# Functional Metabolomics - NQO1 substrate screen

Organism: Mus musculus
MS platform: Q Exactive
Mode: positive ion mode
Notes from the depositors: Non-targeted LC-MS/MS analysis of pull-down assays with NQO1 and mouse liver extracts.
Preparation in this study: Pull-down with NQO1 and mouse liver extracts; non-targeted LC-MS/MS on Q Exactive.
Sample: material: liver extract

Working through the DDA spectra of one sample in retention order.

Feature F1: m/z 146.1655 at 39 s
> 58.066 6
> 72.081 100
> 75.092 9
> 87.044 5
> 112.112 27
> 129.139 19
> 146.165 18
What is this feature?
C7H19N3, seen as [M+H]+. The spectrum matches spermidine, C(CN)CNCCCCN (MSI level 2). A positional isomer or stereoisomer could give the same spectrum. Belongs to Organic nitrogen compounds / Organonitrogen compounds.
Peaks: m/z 146.165 C7H20N3+ (precursor) | m/z 129.139 C7H17N2+ | m/z 75.092 C3H11N2+ | m/z 72.081 C4H10N+ (*CCCCN) | m/z 58.066 C3H8N+

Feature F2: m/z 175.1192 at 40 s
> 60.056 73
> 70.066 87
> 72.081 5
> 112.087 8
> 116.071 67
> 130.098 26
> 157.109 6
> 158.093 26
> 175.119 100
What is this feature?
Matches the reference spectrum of Arginine. Formula C6H14N4O2, ion [M+H]+, structure N=C(N)NCCCC(N)C(=O)O. Compound class: Organic acids and derivatives > Carboxylic acids and derivatives.
Peaks: m/z 175.119 C6H15N4O2+ (precursor) | m/z 158.093 C6H12N3O2+ | m/z 157.109 C6H13N4O+ | m/z 130.098 C5H12N3O+ | m/z 116.071 C5H10NO2+ (*CCCC(N)C(=O)O) | m/z 112.087 C5H10N3+ | m/z 72.081 C4H10N+ | m/z 70.066 C4H8N+

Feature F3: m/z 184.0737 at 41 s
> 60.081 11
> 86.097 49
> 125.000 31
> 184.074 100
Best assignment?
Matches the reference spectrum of Phosphocholine. Formula C5H15NO4P, ion [M]+, structure C[N+](C)(C)CCOP(=O)(O)O. Stereochemistry is not determined. Class: Organic nitrogen compounds > Organonitrogen compounds.
Peaks: m/z 184.074 C5H15NO4P+ (precursor) | m/z 125.000 C2H6O4P+ | m/z 86.097 C5H12N+ | m/z 60.081 C3H10N+ protonated trimethylamine

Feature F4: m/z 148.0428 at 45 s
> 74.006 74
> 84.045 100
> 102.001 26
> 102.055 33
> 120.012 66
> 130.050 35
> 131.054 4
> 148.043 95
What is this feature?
Best ion formula, uncertain: C5H10NO2S+.
Peaks: m/z 148.043 C5H10NO2S+ (precursor) | m/z 120.012 C3H6NO2S+ | m/z 102.055 C4H8NO2+ | m/z 102.001 C3H4NOS+ | m/z 84.045 C4H6NO+ | m/z 74.006 C2H4NS+

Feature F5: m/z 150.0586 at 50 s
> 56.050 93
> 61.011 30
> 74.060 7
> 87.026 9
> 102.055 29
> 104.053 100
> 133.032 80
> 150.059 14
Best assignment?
C5H11NO2S, seen as [M+H]+. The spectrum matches Methionine, CSCCC(N)C(=O)O (MSI level 2). Class: Carboxylic acids and derivatives.
Peaks: m/z 150.059 C5H12NO2S+ (precursor) | m/z 133.032 C5H9O2S+ | m/z 104.053 C4H10NS+ | m/z 102.055 C4H8NO2+ | m/z 87.026 C4H7S+ | m/z 74.060 C3H8NO+ | m/z 61.011 C2H5S+ | m/z 56.050 C3H6N+
